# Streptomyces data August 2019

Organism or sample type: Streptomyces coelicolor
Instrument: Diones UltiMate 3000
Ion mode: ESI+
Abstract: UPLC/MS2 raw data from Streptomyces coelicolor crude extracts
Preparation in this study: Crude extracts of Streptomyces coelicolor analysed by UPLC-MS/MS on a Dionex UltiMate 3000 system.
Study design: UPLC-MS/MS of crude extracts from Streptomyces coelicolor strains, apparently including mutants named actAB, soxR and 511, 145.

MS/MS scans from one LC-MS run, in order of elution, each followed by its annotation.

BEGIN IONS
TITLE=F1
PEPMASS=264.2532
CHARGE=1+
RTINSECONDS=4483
57.0707 321 C4H9+
71.0862 318 C5H11+
85.1017 425 C6H13+
89.0601 865
107.0704 999 C4H11O3+
219.1739 121
247.2267 30
END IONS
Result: Ion C14H34NO3+, likely [M+NH4]+ of C14H30O3; structure open.
Possible structures for C14H30O3 [M+NH4]+ (probability): 0.24 2-(2-decoxyethoxy)ethanol, CCCCCCCCCCOCCOCCO; 0.08 2-[2-(8-methylnonoxy)ethoxy]ethanol, CC(C)CCCCCCCOCCOCCO; 0.04 2-[2-(7-methylnonoxy)ethoxy]ethanol, CCC(C)CCCCCCOCCOCCO; 0.64 not listed

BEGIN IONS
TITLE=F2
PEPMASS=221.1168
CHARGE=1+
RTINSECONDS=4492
55.0186 10
57.0707 147 C4H9+
83.0856 9
90.9768 25
125.0594 33 C7H9O2+ (C6H8O lost)
133.1005 23 C10H13+ (C3H4O3 lost)
137.0593 174 C8H9O2+ (C5H8O lost)
137.0957 9
151.1120 44 C10H15O+ (C3H2O2 lost)
161.0956 230 C11H13O+ (C2H4O2 lost)
165.0541 442 C9H9O3+ (C4H8 lost)
175.1114 78 C12H15O+ (CH2O2 lost)
179.1061 162 C11H15O2+ (C2H2O lost)
193.1218 222 C12H17O2+ (CO lost)
203.1057 61 C13H15O2+ (H2O lost)
221.1164 999 C13H17O3+ (precursor)
END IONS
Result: Ion formula C13H17O3+; adduct and structure open.

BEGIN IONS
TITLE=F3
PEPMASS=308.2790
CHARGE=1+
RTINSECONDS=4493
57.0707 186 C4H9+
71.0862 261 C5H11+
83.0861 21
85.1017 277 C6H13+
89.0601 999
99.1168 27
107.0703 76 C4H11O3+
133.0856 247
151.0961 437 C6H15O4+
220.9051 26
291.2523 44 C16H35O4+ (NH3 lost)
END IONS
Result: Ion C16H38NO4+, likely [M+NH4]+ of C16H34O4; structure open. Likely class: Organooxygen compounds.
Possible structures for C16H34O4 [M+NH4]+ (probability): 0.49 2-[2-(2-decoxyethoxy)ethoxy]ethanol, CCCCCCCCCCOCCOCCOCCO; 0.14 2-[2-[2-(8-methylnonoxy)ethoxy]ethoxy]ethanol, CC(C)CCCCCCCOCCOCCOCCO; 0.06 2-[2-[2-(3-methylnonoxy)ethoxy]ethoxy]ethanol, CCCCCCC(C)CCOCCOCCOCCO; 0.04 2-[2-[2-(7-methylnonoxy)ethoxy]ethoxy]ethanol, CCC(C)CCCCCCOCCOCCOCCO; 0.27 not listed

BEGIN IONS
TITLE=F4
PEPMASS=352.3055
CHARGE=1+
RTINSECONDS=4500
57.0707 192 C4H9+
71.0862 254 C5H11+
73.0655 27
83.0861 35
85.1016 255 C6H13+
89.0601 999
99.1172 33
107.0705 86 C4H11O3+
133.0856 382
141.1634 27
151.0957 63 C6H15O4+
177.1116 62
195.1221 187 C8H19O5+
270.0877 29
335.2785 70 C18H39O5+ (NH3 lost)
END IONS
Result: Ion C18H42NO5+, likely [M+NH4]+ of C18H38O5; structure open.
Possible structures for C18H38O5 [M+NH4]+ (probability): 0.37 2-[2-[2-(2-decoxyethoxy)ethoxy]ethoxy]ethanol, CCCCCCCCCCOCCOCCOCCOCCO; 0.05 2-[2-[2-[2-(8-methylnonoxy)ethoxy]ethoxy]ethoxy]ethanol, CC(C)CCCCCCCOCCOCCOCCOCCO; 0.58 not listed

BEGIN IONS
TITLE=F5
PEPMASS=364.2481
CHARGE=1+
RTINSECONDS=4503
50.0620 38
62.9415 46
80.9223 53
139.0388 271 C7H7O3+
140.8890 49
141.9143 57
203.0703 62
216.2324 51 C13H30NO+
263.1999 491 C17H27O2+
305.2094 68 C19H29O3+ (C2H5NO lost)
307.7232 51
319.2243 75
329.2101 434 C21H29O3+ (H2O + NH3 lost)
347.2199 999 C21H31O4+ (NH3 lost)
END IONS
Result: Ion formula C21H34NO4+; adduct and structure open.

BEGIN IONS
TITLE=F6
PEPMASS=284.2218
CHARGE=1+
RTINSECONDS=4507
57.0707 75 C4H9+
69.0705 73 C5H9+
81.0703 104 C6H9+
83.0860 71 C6H11+
85.0289 123 C4H5O2+
85.0653 83 C5H9O+
93.0701 52 C7H9+
95.0859 159 C7H11+
99.0443 111 C5H7O2+
107.0856 103 C8H11+
109.1012 112 C8H13+
121.1010 65 C9H13+
125.0599 56 C7H9O2+
133.1009 103 C10H13+
147.1164 68 C11H15+
155.1061 60 C9H15O2+
189.1631 97 C14H21+ (C2H9NO3 lost)
207.1736 150 C14H23O+ (C2H7NO2 lost)
221.1893 67 C15H25O+ (CH5NO2 lost)
225.1841 999 C14H25O2+ (C2H5NO lost)
249.1842 70 C16H25O2+ (H2O + NH3 lost)
267.1944 133 C16H27O3+ (NH3 lost)
END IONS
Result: Ion formula C16H30NO3+; adduct and structure open.

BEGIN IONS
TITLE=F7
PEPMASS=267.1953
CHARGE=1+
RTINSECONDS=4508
57.0708 70 C4H9+
69.0706 92 C5H9+
81.0704 137 C6H9+
83.0860 80 C6H11+
85.0289 170 C4H5O2+
85.0653 186 C5H9O+
95.0858 197 C7H11+
99.0443 187 C5H7O2+
107.0856 108 C8H11+
109.1013 150 C8H13+
121.1013 92 C9H13+
123.1166 76 C9H15+
133.1008 115 C10H13+
137.0957 79 C9H13O+
147.1166 91 C11H15+
155.1064 70 C9H15O2+
189.1630 97 C14H21+ (C2H6O3 lost)
207.1736 193 C14H23O+ (C2H4O2 lost)
221.1890 86 C15H25O+ (CH2O2 lost)
225.1841 999 C14H25O2+ (C2H2O lost)
249.1843 106 C16H25O2+ (H2O lost)
267.1944 198 C16H27O3+ (precursor)
END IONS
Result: Tentative composition C16H27O3+.

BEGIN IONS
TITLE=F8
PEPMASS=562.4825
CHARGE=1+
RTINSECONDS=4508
60.0452 47 C2H6NO+
81.0705 9
90.0553 26 C3H8NO2+
95.0860 32 C7H11+
102.0552 25 C4H8NO2+
109.1015 20 C8H13+
120.0656 22 C4H10NO3+
123.1168 21 C9H15+
135.1161 10
137.1323 32 C10H17+
149.1322 20 C11H17+
163.1477 38 C12H19+
176.1278 10
177.1633 10
191.1786 40 C14H23+
205.1950 20 C15H25+
338.2688 27 C20H36NO3+
352.2839 30 C21H38NO3+
508.4528 10
526.4582 148 C35H60NO2+ (2 H2O lost)
544.4701 430 C35H62NO3+ (H2O lost)
562.4811 999 C35H64NO4+ (precursor)
END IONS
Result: Ion C35H64NO4+, likely [M+H]+ of C35H63NO4; structure open.
Possible structures for C35H63NO4 [M+H]+ (probability): 0.16 35-aminobacteriohopane-31,32,33,34-tetrol, CC(CC(O)C(O)C(O)C(O)CN)C1CCC2(C)C1CCC1(C)C2CCC2C3(C)CCCC(C)(C)C3CCC21C; 0.05 CC(C(O)C(O)C(O)C(O)CN)C1CCC2(C)C1CCC1(C)C2CCC2C3(C)CCC(C)C(C)(C)C3CCC21C (in silico); 0.79 not listed

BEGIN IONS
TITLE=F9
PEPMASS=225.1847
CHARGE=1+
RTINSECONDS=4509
55.0550 33 C4H7+
57.0707 210 C4H9+
67.0549 42 C5H7+
69.0705 42 C5H9+
71.0861 113 C5H11+
79.0549 33 C6H7+
81.0703 119 C6H9+
83.0861 30 C6H11+
85.0652 37 C5H9O+
85.1014 36 C6H13+
91.0546 103 C7H7+
93.0701 33 C7H9+
95.0860 147 C7H11+
105.0698 31 C8H9+
109.1014 95 C8H13+
119.0491 125
119.0852 52 C9H11+
121.1007 47 C9H13+
133.0648 29
133.1010 126
201.9741 33
225.1837 999 C14H25O2+ (precursor)
END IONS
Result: Ion formula C14H25O2+; adduct and structure open. Co-elutes with F6, which gives this ion as a fragment: possibly formed in the source.

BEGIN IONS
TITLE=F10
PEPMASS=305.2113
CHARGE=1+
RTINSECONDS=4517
57.0708 60
139.0389 86 C7H7O3+
181.0494 23
219.1730 119 C15H23O+ (C4H6O2 lost)
232.1818 67
235.1692 27
245.1540 25
263.1997 999 C17H27O2+ (C2H2O lost)
305.2101 338 C19H29O3+ (precursor)
END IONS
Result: Ion formula C19H29O3+; adduct and structure open.
Possible structures for C19H30O4 [M+H-H2O]+ (probability): 0.13 CCOC(=O)CC(O)c1cc(C(C)(C)C)c(O)c(C(C)(C)C)c1 (in silico); 0.87 not listed

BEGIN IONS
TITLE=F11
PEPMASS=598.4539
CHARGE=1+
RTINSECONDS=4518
50.9089 28
57.0343 999 C3H5O+
59.0500 321 C3H7O+
65.0878 27
99.0808 195 C6H11O+
101.0964 40 C6H13O+
115.0757 191 C6H11O2+
117.0907 37
157.1221 325 C9H17O2+
END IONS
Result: Ion C30H64NO10+, likely [M+NH4]+ of C30H60O10; structure open.
Possible structures for C30H60O10 [M+NH4]+ (probability): 0.18 C=CCOCC(C)OCC(C)OCC(C)OCC(C)OCC(C)OCC(C)OCC(C)OCC(C)OCC(C)O (in silico); 0.05 C=CCOC(C)COC(C)COC(C)COC(C)COC(C)COC(C)COC(C)COC(C)COC(C)CO (in silico); 0.77 not listed

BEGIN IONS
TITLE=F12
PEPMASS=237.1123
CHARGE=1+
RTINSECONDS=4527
57.0707 366 C4H9+
83.0494 50 C5H7O+
107.0491 41 C7H7O+
111.0441 322 C6H7O2+
111.0806 116 C7H11O+
125.0232 74 C6H5O3+
125.0594 74 C7H9O2+
129.0545 42 C6H9O3+
135.0435 48 C8H7O2+
139.0385 45 C7H7O3+ (C6H10O lost)
149.0956 26
153.0541 487 C8H9O3+ (C5H8O lost)
163.0388 87 C9H7O3+ (C4H10O lost)
163.1108 55 C11H15O+ (C2H2O3 lost)
177.0899 24
181.0489 721 C9H9O4+ (C4H8 lost)
181.1222 82 C11H17O2+ (C2O2 lost)
191.1062 305 C12H15O2+ (CH2O2 lost)
195.1008 223 C11H15O3+ (C2H2O lost)
209.1165 999 C12H17O3+ (CO lost)
219.1011 154 C13H15O3+ (H2O lost)
237.1110 592 C13H17O4+ (precursor)
END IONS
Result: Ion formula C13H17O4+; adduct and structure open.

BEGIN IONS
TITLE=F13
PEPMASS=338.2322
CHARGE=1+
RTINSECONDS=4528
57.0707 141 C4H9+
58.0847 23
70.9432 20
84.1082 24
104.0892 21
149.1325 25
219.1015 37
233.1533 26
237.1114 52 C13H17O4+
293.1741 999 C17H25O4+ (C2H7N lost)
293.2104 848 C18H29O3+ (CH3NO lost)
END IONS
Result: Precursor ion composition C19H32NO4+; no structure assigned.

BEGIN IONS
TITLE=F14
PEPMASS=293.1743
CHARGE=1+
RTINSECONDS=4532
57.0707 142 C4H9+
101.0236 20
107.0856 23
111.0440 33 C6H7O2+
137.0956 19
149.0959 24
149.1324 27 C11H17+
153.0541 57 C8H9O3+
159.0795 20
163.0380 27 C9H7O3+
163.1115 20
173.0947 27
177.0909 19
181.0489 237 C9H9O4+
191.1062 90 C12H15O2+
195.1014 23
209.1166 295 C12H17O3+ (C5H8O lost)
219.1005 78 C13H15O3+ (C4H10O lost)
229.1582 17
237.1113 666 C13H17O4+ (C4H8 lost)
251.1272 40 C14H19O4+ (C3H6 lost)
293.1738 999 C17H25O4+ (precursor)
END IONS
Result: Ion formula C17H25O4+; adduct and structure open. Possibly an in-source product of F13.

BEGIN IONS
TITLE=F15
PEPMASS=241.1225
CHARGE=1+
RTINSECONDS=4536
91.0546 213 C7H7+
95.0491 15
105.0701 79 C8H9+
111.0441 152 C6H7O2+
113.0596 41 C6H9O2+
115.0542 35 C9H7+
117.0698 526 C9H9+
121.0646 34 C8H9O+
129.0696 147 C10H9+
135.0801 26 C9H11O+
137.0594 56 C8H9O2+
141.0690 28 C11H9+
143.0853 70 C11H11+ (C5H6O2 lost)
163.0747 26 C10H11O2+ (C6H6 lost)
166.0774 34
181.1008 89 C14H13+ (C2H4O2 lost)
194.0722 58 C14H10O+•
209.0956 107 C15H13O+ (CH4O lost)
210.1031 39
213.1268 29 C15H17O+ (CO lost)
226.0981 150 C15H14O2+•
241.1215 999 C16H17O2+ (precursor)
END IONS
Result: Ion formula C16H17O2+; adduct and structure open.

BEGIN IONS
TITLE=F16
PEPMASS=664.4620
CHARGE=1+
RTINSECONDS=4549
56.9020 24
57.0707 467 C4H9+
80.0303 25
87.0447 236 C4H7O2+
89.0601 999 C4H9O2+
107.0700 29
118.0867 25
121.0648 210 C8H9O+
131.0701 42 C6H11O3+
133.0856 606 C6H13O3+
147.0801 109 C10H11O+
149.0950 38
150.0780 26
165.0912 145 C10H13O2+
177.1118 131 C8H17O4+
208.9678 25
210.2646 25
233.1891 383 C16H25O+
275.2376 31
277.2153 419 C18H29O2+
282.8852 30
321.2391 42
END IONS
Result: Ion C34H66NO11+, likely [M+NH4]+ of C34H62O11; structure open.
Possible structures for C34H62O11 [M+NH4]+ (probability): 0.48 Oxtoxynol-10, CC(C)(C)CC(C)(C)c1ccc(OCCOCCOCCOCCOCCOCCOCCOCCOCCOCCO)cc1; 0.10 CCCCCCCCc1ccc(OCCOCCOCCOCCOCCOCCOCCOCCOCCOCCO)cc1; 0.42 not listed

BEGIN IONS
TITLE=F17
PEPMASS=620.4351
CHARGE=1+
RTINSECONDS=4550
57.0707 483 C4H9+
73.0658 27
87.0444 181 C4H7O2+
89.0601 999 C4H9O2+
121.0647 166 C8H9O+
123.0807 22
131.0704 30 C6H11O3+
133.0855 607 C6H13O3+
141.9017 24
147.0804 115 C10H11O+
149.0960 23 C10H13O+
165.0910 166 C10H13O2+
177.1119 116 C8H17O4+
192.8979 26
209.1172 48 C12H17O3+
233.1890 303 C16H25O+
277.2156 371 C18H29O2+
316.1190 22
321.2404 31 C20H33O3+
334.0511 23
344.7672 22
END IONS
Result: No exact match. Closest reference: Nonoxynol-9, CCCCCCCCCc1ccc(OCCOCCOCCOCCOCCOCCOCCOCCOCCO)cc1 ([M+NH4]+ 634.4525), shifted by -14.0157 (-CH2). That gives C32H58O10 ([M+NH4]+). Probably one CH2 fewer (demethylated form or lower homolog); the site is not known. Treat the relationship as a lead only.

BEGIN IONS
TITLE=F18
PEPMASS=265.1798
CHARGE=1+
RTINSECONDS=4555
55.0550 118 C4H7+
67.0549 430 C5H7+
69.0705 194 C5H9+
79.0548 146 C6H7+
81.0704 697 C6H9+
85.0289 291 C4H5O2+
95.0131 409 C5H3O2+
95.0494 251 C6H7O+
95.0858 745 C7H11+
97.1015 198 C7H13+
111.0442 280 C6H7O2+
113.0234 330 C5H5O3+
119.0854 130 C9H11+
121.0647 119 C8H9O+
123.0440 999 C7H7O2+
133.0645 221 C9H9O+
135.0437 129 C8H7O2+
137.1324 256 C10H17+
149.0592 375 C9H9O2+
161.1318 141 C12H17+
179.1425 532 C12H19O+ (C4H6O2 lost)
247.1685 165 C16H23O2+ (H2O lost)
END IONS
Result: Ion formula C16H25O3+; adduct and structure open.

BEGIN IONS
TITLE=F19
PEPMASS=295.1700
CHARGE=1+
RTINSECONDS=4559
91.0547 187 C7H7+
93.0703 24
95.0861 21
105.0700 999 C8H9+
117.0700 32
119.0857 70 C9H11+
129.0697 56 C10H9+
131.0853 476 C10H11+
133.1017 30
135.0797 35
143.0848 152 C11H11+
145.1009 21
151.1118 35
157.1006 26
171.1162 337 C13H15+
181.1010 65 C14H13+
199.1115 98 C14H15O+ (C6H8O lost)
217.1220 22
259.1463 27
277.1592 83 C20H21O+ (H2O lost)
277.2159 55
END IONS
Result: Ion formula C20H23O2+; adduct and structure open.

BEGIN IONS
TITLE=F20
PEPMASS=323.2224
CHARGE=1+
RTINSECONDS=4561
57.0342 22
57.0707 86 C4H9+
85.0289 999 C4H5O2+
101.0235 392 C4H5O3+
129.0543 235 C6H9O3+
133.1008 37
161.0954 72 C11H13O+
165.0539 59 C9H9O3+
175.1112 230 C12H15O+
179.1065 31
193.1219 92 C12H17O2+
203.1060 110
221.1164 823 C13H17O3+
267.1582 73 C15H23O4+ (C4H8 lost)
END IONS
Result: Ion C19H31O4+, likely [M+H]+ of C19H30O4; structure open.

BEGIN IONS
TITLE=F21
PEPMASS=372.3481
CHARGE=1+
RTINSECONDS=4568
55.0552 130
57.0708 534
67.0550 79 C5H7+
69.0705 725 C5H9+
71.0863 475 C5H11+
81.0704 290 C6H9+
83.0861 819 C6H11+
85.1017 160 C6H13+
93.0700 69 C7H9+
95.0860 481 C7H11+
97.1015 999 C7H13+
107.0861 80 C8H11+
109.1016 278 C8H13+
111.1168 557 C8H15+
123.1169 298 C9H15+
143.9440 71
147.1165 104 C11H15+
155.1428 96 C10H19O+
175.1482 150 C13H19+
189.1633 135 C14H21+
301.2884 118 C22H37+ (H9NO3 lost)
319.2998 153 C22H39O+ (2 H2O + NH3 lost)
END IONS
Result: Ion formula C22H46NO3+; adduct and structure open.

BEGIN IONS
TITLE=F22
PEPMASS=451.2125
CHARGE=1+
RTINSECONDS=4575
65.0076 23
66.8826 25
189.0535 212 C11H9O3+
215.0700 34
217.0486 999 C12H9O4+
219.1372 354 C14H19O2+
229.0502 50 C13H9O4+
233.0808 190 C13H13O4+
243.0282 50 C13H7O5+
301.0695 38
313.0689 53 C17H13O6+
367.1889 112 C23H27O4+ (C4H4O2 lost)
389.1444 33
415.1895 108 C27H27O4+ (2 H2O lost)
433.1991 631 C27H29O5+ (H2O lost)
451.2115 70 C27H31O6+ (precursor)
END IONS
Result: Tentative composition C27H31O6+.

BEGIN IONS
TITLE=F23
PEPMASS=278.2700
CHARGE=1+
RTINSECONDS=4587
57.0707 414 C4H9+
71.0862 338 C5H11+
85.1016 314 C6H13+
89.0601 924
107.0704 999 C4H11O3+
236.1725 113
261.2413 20
END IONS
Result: Ion C15H36NO3+, likely [M+NH4]+ of C15H32O3; structure open.
Possible structures for C15H32O3 [M+NH4]+ (probability): 0.40 2-(2-undecoxyethoxy)ethanol, CCCCCCCCCCCOCCOCCO; 0.05 2-[2-(9-methyldecoxy)ethoxy]ethanol, CC(C)CCCCCCCCOCCOCCO; 0.55 not listed

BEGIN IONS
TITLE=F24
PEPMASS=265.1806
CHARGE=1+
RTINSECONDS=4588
67.0550 486 C5H7+
69.0707 181 C5H9+
79.0549 171 C6H7+
81.0704 691 C6H9+
85.0289 242 C4H5O2+
95.0131 401 C5H3O2+
95.0493 301 C6H7O+
95.0859 815 C7H11+
97.1017 153 C7H13+
111.0438 245 C6H7O2+
113.0235 335 C5H5O3+
119.0855 137 C9H11+
121.0652 133 C8H9O+
123.0439 999 C7H7O2+
131.0856 128 C10H11+
133.0647 143 C9H9O+
135.0440 152 C8H7O2+
137.1321 195 C10H17+
149.0593 331 C9H9O2+
161.1322 142 C12H17+
179.1424 577 C12H19O+ (C4H6O2 lost)
247.1691 143 C16H23O2+ (H2O lost)
END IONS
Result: Ion formula C16H25O3+; adduct and structure open.

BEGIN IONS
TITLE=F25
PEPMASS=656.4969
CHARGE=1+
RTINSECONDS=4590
56.9531 60
57.0343 999 C3H5O+
59.0499 324 C3H7O+
60.0249 66
99.0807 143 C6H11O+
105.1115 64
115.0755 147 C6H11O2+
157.1222 134 C9H17O2+
220.2021 68
384.1410 72
427.7339 78
END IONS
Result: Ion C33H70NO11+, likely [M+NH4]+ of C33H66O11; structure open.
Possible structures for C33H66O11 [M+NH4]+ (probability): 0.10 C=CCOCC(C)OCC(C)OCC(C)OCC(C)OCC(C)OCC(C)OCC(C)OCC(C)OCC(C)OCC(C)O (in silico); 0.08 C=CCOC(C)COC(C)COC(C)COC(C)COC(C)COC(C)COC(C)COC(C)COC(C)COC(C)CO (in silico); 0.03 CCC(C)(C)C(=O)OCC(C)OCC(C)OCC(C)OCC(C)OCC(C)OCC(C)OCC(C)OCC(C)OCC(C)O; 0.03 C=CCOCCCOCCCOCCCOCCCOCCCOCCCOCCCOCCCOCCCOCC(C)O; 0.76 not listed
